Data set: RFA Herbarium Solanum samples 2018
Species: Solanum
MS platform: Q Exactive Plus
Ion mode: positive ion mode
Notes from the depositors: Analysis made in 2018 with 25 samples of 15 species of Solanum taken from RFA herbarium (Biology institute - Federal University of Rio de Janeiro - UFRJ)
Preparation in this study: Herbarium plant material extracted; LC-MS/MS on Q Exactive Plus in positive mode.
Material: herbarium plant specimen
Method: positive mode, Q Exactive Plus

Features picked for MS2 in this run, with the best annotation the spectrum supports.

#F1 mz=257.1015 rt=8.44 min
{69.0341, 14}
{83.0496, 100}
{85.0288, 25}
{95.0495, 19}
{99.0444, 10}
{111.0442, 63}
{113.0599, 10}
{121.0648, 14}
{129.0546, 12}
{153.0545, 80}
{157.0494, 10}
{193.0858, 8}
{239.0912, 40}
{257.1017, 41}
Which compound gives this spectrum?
The ion is C12H17O6+. Another ion of the same compound would help confirm this.
Annotated peaks: m/z 69.0341 C4H5O+ (loss of C8H12O5) | m/z 83.0496 C5H7O+ (loss of C7H10O5) | m/z 85.0288 C4H5O2+ (loss of C8H12O4) | m/z 95.0495 C6H7O+ (loss of C6H10O5) | m/z 99.0444 C5H7O2+ (loss of C7H10O4) | m/z 111.0442 C6H7O2+ (loss of C6H10O4) | m/z 113.0599 C6H9O2+ (loss of C6H8O4) | m/z 121.0648 C8H9O+ (loss of C4H8O5) | m/z 129.0546 C6H9O3+ (loss of C6H8O3) | m/z 153.0545 C8H9O3+ (loss of C4H8O3) | m/z 157.0494 C7H9O4+ (loss of C5H8O2) | m/z 193.0858 C11H13O3+ (loss of CH2O2 + H2O) | m/z 239.0912 C12H15O5+ (loss of H2O) | m/z 257.1017 C12H17O6+ (precursor)

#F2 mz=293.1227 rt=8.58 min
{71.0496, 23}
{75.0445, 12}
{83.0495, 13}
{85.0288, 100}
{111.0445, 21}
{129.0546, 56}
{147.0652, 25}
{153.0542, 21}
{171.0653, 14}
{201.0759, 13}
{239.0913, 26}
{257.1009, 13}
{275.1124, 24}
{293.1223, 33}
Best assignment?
The ion is C12H21O8+.
Annotated peaks: m/z 71.0496 C4H7O+ | m/z 75.0445 C3H7O2+ | m/z 83.0495 C5H7O+ | m/z 85.0288 C4H5O2+ | m/z 111.0445 C6H7O2+ (loss of C6H14O6) | m/z 129.0546 C6H9O3+ (loss of C6H12O5) | m/z 147.0652 C6H11O4+ (loss of C6H10O4) | m/z 153.0542 C8H9O3+ (loss of C4H12O5) | m/z 171.0653 C8H11O4+ (loss of C4H10O4) | m/z 201.0759 C9H13O5+ (loss of C3H8O3) | m/z 239.0913 C12H15O5+ (loss of 3 H2O) | m/z 275.1124 C12H19O7+ (loss of H2O) | m/z 293.1223 C12H21O8+ (precursor)

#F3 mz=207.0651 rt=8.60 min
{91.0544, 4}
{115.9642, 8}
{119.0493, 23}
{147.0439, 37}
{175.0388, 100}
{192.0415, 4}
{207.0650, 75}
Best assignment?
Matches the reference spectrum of Sinapic acid. Formula C11H12O5, ion [M+H-H2O]+, structure COc1cc(C=CC(=O)O)cc(OC)c1O. Belongs to Phenylpropanoids and polyketides / Cinnamic acids and derivatives.
Annotated peaks: m/z 91.0544 C7H7+ benzyl/tropylium | m/z 119.0493 C8H7O+ (loss of C3H4O3) | m/z 147.0439 C9H7O2+ coumaroyl acylium | m/z 175.0388 C10H7O3+ (loss of CH4O) | m/z 207.0650 C11H11O4+ (precursor)

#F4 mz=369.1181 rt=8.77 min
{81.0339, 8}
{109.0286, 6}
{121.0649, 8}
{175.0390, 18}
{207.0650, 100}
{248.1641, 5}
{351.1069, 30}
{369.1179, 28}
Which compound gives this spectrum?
The ion is C17H21O9+. Class: Cinnamic acids and derivatives.
Annotated peaks: m/z 81.0339 C5H5O+ | m/z 109.0286 C6H5O2+ | m/z 121.0649 C8H9O+ | m/z 175.0390 C10H7O3+ (loss of C7H14O6) | m/z 207.0650 C11H11O4+ (loss of C6H10O5) | m/z 351.1069 C17H19O8+ (loss of H2O) | m/z 369.1179 C17H21O9+ (precursor)

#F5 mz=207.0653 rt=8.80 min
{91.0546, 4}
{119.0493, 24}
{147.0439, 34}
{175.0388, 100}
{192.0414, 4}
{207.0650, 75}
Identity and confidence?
The ion is C11H11O4+. Class: Cinnamic acids and derivatives.
Annotated peaks: m/z 91.0546 C7H7+ (loss of C4H4O4) | m/z 119.0493 C8H7O+ (loss of C3H4O3) | m/z 147.0439 C9H7O2+ (loss of C2H4O2) | m/z 175.0388 C10H7O3+ (loss of CH4O) | m/z 207.0650 C11H11O4+ (precursor)

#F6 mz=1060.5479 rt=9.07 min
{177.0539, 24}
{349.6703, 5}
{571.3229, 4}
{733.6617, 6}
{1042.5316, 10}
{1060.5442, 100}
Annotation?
No confident match or formula.

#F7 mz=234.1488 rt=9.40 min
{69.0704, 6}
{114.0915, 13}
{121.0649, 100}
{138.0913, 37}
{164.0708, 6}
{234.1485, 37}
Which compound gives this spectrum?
The ion is C14H20NO2+. Class: Phenols.
Annotated peaks: m/z 69.0704 C5H9+ (loss of C9H11NO2) | m/z 114.0915 C6H12NO+ (loss of C8H8O) | m/z 121.0649 C8H9O+ (loss of C6H11NO) | m/z 138.0913 C8H12NO+ (loss of C6H8O) | m/z 164.0708 C9H10NO2+ (loss of C5H10) | m/z 234.1485 C14H20NO2+ (precursor)

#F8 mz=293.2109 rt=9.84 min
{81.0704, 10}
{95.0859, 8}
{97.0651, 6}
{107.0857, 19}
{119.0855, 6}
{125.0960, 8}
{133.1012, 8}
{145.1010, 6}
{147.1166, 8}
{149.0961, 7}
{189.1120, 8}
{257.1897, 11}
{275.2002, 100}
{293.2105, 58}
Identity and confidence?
The ion is C18H29O3+. Class: Fatty Acyls.
Annotated peaks: m/z 81.0704 C6H9+ | m/z 95.0859 C7H11+ (loss of C11H18O3) | m/z 97.0651 C6H9O+ (loss of C12H20O2) | m/z 107.0857 C8H11+ (loss of C10H18O3) | m/z 119.0855 C9H11+ (loss of C9H18O3) | m/z 125.0960 C8H13O+ (loss of C10H16O2) | m/z 133.1012 C10H13+ (loss of C8H16O3) | m/z 145.1010 C11H13+ (loss of C7H16O3) | m/z 147.1166 C11H15+ (loss of C7H14O3) | m/z 149.0961 C10H13O+ (loss of C8H16O2) | m/z 257.1897 C18H25O+ (loss of 2 H2O) | m/z 275.2002 C18H27O2+ (loss of H2O) | m/z 293.2105 C18H29O3+ (precursor)

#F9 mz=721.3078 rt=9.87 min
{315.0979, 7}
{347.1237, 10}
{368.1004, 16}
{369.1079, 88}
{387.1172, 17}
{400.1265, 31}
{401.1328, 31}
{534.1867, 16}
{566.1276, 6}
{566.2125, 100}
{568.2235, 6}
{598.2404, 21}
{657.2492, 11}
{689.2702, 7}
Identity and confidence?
Unassigned.

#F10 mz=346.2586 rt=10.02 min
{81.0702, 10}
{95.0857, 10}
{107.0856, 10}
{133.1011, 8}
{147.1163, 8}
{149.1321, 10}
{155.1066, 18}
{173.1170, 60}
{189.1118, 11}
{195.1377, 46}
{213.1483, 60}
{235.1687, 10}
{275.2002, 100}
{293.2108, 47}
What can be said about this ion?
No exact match. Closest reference: FA 18:1;O3 ([M+NH4]+ 348.2744), shifted by -2.0157 (-H2). Ion C18H36NO5+, neutral C18H32O5. The link is tentative.
Annotated peaks: m/z 107.0856 C8H11+ | m/z 133.1011 C10H13+ | m/z 147.1163 C11H15+ (loss of C7H21NO5) | m/z 149.1321 C11H17+ (loss of C7H19NO5) | m/z 155.1066 C9H15O2+ (loss of C9H21NO3) | m/z 173.1170 C9H17O3+ (loss of C9H19NO2) | m/z 213.1483 C12H21O3+ (loss of C6H15NO2) | m/z 275.2002 C18H27O2+ (loss of H9NO3) | m/z 293.2108 C18H29O3+ (loss of 2 H2O + NH3)

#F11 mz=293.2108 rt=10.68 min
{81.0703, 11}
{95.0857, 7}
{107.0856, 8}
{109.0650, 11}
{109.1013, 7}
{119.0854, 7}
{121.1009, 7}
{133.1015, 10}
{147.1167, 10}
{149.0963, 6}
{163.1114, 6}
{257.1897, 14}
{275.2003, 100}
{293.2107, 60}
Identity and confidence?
The ion is C18H29O3+. Class: Fatty Acyls.
Annotated peaks: m/z 81.0703 C6H9+ | m/z 95.0857 C7H11+ (loss of C11H18O3) | m/z 107.0856 C8H11+ (loss of C10H18O3) | m/z 109.0650 C7H9O+ (loss of C11H20O2) | m/z 109.1013 C8H13+ (loss of C10H16O3) | m/z 119.0854 C9H11+ (loss of C9H18O3) | m/z 121.1009 C9H13+ (loss of C9H16O3) | m/z 133.1015 C10H13+ (loss of C8H16O3) | m/z 147.1167 C11H15+ (loss of C7H14O3) | m/z 149.0963 C10H13O+ (loss of C8H16O2) | m/z 163.1114 C11H15O+ (loss of C7H14O2) | m/z 257.1897 C18H25O+ (loss of 2 H2O) | m/z 275.2003 C18H27O2+ (loss of H2O) | m/z 293.2107 C18H29O3+ (precursor)

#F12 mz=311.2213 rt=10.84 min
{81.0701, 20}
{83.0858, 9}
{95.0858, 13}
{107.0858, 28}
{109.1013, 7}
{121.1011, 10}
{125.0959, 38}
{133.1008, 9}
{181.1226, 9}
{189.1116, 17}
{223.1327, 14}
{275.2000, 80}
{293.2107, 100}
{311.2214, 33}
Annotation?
The ion is C18H31O4+. Class: Fatty Acyls.
Annotated peaks: m/z 81.0701 C6H9+ | m/z 83.0858 C6H11+ | m/z 95.0858 C7H11+ | m/z 107.0858 C8H11+ | m/z 109.1013 C8H13+ | m/z 121.1011 C9H13+ (loss of C9H18O4) | m/z 125.0959 C8H13O+ (loss of C10H18O3) | m/z 133.1008 C10H13+ (loss of C8H18O4) | m/z 181.1226 C11H17O2+ (loss of C7H14O2) | m/z 189.1116 C9H17O4+ (loss of C9H14) | m/z 223.1327 C13H19O3+ (loss of C5H12O) | m/z 275.2000 C18H27O2+ (loss of 2 H2O) | m/z 293.2107 C18H29O3+ (loss of H2O) | m/z 311.2214 C18H31O4+ (precursor)
